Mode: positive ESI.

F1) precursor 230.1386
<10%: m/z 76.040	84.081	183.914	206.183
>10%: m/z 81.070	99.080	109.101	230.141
Composition C11H20NO4+; not identified further. Likely class: Carboxylic acids and derivatives. (p = 1.00). Retention 164 s.
Assigned peaks: 230.141 precursor; 109.101 C8H13+ (C3H7NO4 lost); 99.080 C6H11O+ (C5H9NO3 lost); 84.081 C5H10N+ (C6H10O4 lost); 81.070 C6H9+ (C5H11NO4 lost); 76.040 C2H6NO2+ (C9H14O2 lost)

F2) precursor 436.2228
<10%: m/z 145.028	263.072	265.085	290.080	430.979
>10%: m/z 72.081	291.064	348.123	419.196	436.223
Likely formula C25H29N3O4 ([M+H]+, ion C25H30N3O4+). (p = 0.97). Retention 183 s.
Candidates for C25H29N3O4 [M+H]+, with the chance of each: 22% Cadabicine, O=C1C=Cc2ccc(O)c(c2)Oc2ccc(cc2)C=CC(=O)NCCCNCCCCN1; 6% O=C1C=Cc2ccc(cc2)Oc2cc(ccc2O)C=CC(=O)NCCCNCCCCN1 (in silico); 72% other
Assigned peaks: 436.223 precursor; 419.196 C25H27N2O4+ (NH3 lost); 348.123 C21H18NO4+ (C4H12N2 lost); 291.064 C16H9N3O3+•; 290.080 C18H12NO3+ (C7H18N2O lost); 265.085 C17H13O3+ (C8H17N3O lost); 145.028 C9H5O2+; 72.081 C4H10N+

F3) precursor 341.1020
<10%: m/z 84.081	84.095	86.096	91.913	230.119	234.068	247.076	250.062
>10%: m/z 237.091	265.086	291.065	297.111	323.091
Likely formula C19H16O6 ([M+H]+, ion C19H17O6+). (p = 0.95). Retention 184 s.
Assigned peaks: 323.091 C19H15O5+ (H2O lost); 297.111 C18H17O4+ (CO2 lost); 291.065 C18H11O4+ (CH6O2 lost); 265.086 C17H13O3+ (C2H4O3 lost); 247.076 C17H11O2+ (C2H6O4 lost); 237.091 C16H13O2+ (C3H4O4 lost)

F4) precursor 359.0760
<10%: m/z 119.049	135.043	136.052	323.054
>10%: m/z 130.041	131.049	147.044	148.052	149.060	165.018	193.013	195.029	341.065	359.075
Likely formula C18H14O8 ([M+H]+, ion C18H15O8+). (p = 0.99). Retention 185 s.
Candidates for C18H14O8 [M+H]+, with the chance of each: 6% O=c1ccc2cc3c(c(O)c2o1)OC(CO)C(c1ccc(O)c(O)c1)O3 (in silico); 6% O=c1ccc2cc(O)c3c(c2o1)OC(CO)C(c1ccc(O)c(O)c1)O3 (in silico); 88% other
Assigned peaks: 359.075 precursor; 341.065 C18H13O7+ (H2O lost); 323.054 C18H11O6+ (2 H2O lost); 195.029 C9H7O5+ (C9H8O3 lost); 193.013 C9H5O5+ (C9H10O3 lost); 165.018 C8H5O4+ (C10H10O4 lost); 149.060 C9H9O2+; 148.052 C9H8O2+•; 147.044 C9H7O2+; 131.049 C9H7O+; 130.041 C9H6O+•

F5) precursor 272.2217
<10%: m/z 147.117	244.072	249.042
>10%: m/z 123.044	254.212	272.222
Composition C15H30NO3+; not identified further. (p = 0.99). Retention 196 s.
Candidates, with the chance of each: 7% Trichocarane a, CC(C)C1(O)C(O)CC2(C)CC3OC3(C)CCC21 as [M+NH4]+; 4% 11-morpholin-4-ylundecanoic acid, O=C(O)CCCCCCCCCCN1CCOCC1 as [M+H]+; 89% other
Assigned peaks: 272.222 precursor; 254.212 C15H28NO2+ (H2O lost); 147.117 C11H15+ (C4H15NO3 lost); 123.044 C7H7O2+ (C8H23NO lost)

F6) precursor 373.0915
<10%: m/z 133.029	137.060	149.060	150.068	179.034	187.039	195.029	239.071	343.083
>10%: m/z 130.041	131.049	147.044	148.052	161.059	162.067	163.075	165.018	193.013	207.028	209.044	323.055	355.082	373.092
Likely formula C19H16O8 ([M+H]+, ion C19H17O8+). (p = 0.99). Retention 203 s.
Assigned peaks: 373.092 precursor; 355.082 C19H15O7+ (H2O lost); 343.083 C18H15O7+ (CH2O lost); 323.055 C18H11O6+ (CH6O2 lost); 209.044 C10H9O5+ (C9H8O3 lost); 207.028 C10H7O5+ (C9H10O3 lost); 195.029 C9H7O5+ (C10H10O3 lost); 193.013 C9H5O5+ (C10H12O3 lost); 165.018 C8H5O4+; 163.075 C10H11O2+; 162.067 C10H10O2+•; 161.059 C10H9O2+; 149.060 C9H9O2+; 148.052 C9H8O2+•; 147.044 C9H7O2+; 131.049 C9H7O+; 130.041 C9H6O+•

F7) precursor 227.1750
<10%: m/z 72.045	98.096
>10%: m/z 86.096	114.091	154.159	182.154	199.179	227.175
Composition C12H23N2O2+; not identified further. (p = 1.00). Retention 212 s.
Assigned peaks: 227.175 precursor; 182.154 C11H20NO+ (CH3NO lost); 154.159 C10H20N+ (C2H3NO2 lost); 114.091 C6H12NO+ (C6H11NO lost); 98.096 C6H12N+ (C6H11NO2 lost); 86.096 C5H12N+ (C7H11NO2 lost)

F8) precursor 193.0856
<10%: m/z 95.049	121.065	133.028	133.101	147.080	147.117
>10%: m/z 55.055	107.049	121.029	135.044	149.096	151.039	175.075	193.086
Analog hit: Auxofuran | CCCc1coc2c1C(O)CCC2=O | [M+H]+ | delta -2.0157 | -H2. Likely C11H12O3, observed as [M+H]+. Probably two fewer hydrogens (one more ring or double bond); the site is not known. The link is tentative. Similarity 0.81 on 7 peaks. Retention 233 s.
Assigned peaks: 193.086 precursor; 175.075 C11H11O2+ (H2O lost); 149.096 C10H13O+ (CO2 lost); 147.080 C10H11O+ (CH2O2 lost); 135.044 C8H7O2+ (C3H6O lost); 133.028 C8H5O2+ (C3H8O lost); 121.029 C7H5O2+ (C4H8O lost); 107.049 C7H7O+ (C4H6O2 lost); 55.055 C4H7+ (C7H6O3 lost)

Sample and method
Source: Mus musculus
Instrument: Q Exactive
Preparation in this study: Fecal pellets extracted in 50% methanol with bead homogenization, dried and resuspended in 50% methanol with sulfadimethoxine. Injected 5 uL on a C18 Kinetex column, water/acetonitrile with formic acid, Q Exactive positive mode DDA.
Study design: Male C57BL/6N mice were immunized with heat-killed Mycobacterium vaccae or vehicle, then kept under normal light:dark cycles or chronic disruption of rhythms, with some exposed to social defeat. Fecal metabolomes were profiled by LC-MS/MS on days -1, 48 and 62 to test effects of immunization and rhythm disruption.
Run details: treatment: heat-killed Mycobacterium vaccae immunization (vs vehicle); time: day -1; latitude and longitude as deposited: 40.10 N, 107.25 W; social defeat: SHC; setting: normal light:dark cycle; material: feces; strain: C57BL/6N; method: C18 reverse phase, positive mode, Q Exactive
Title: ONR Primary - Stool
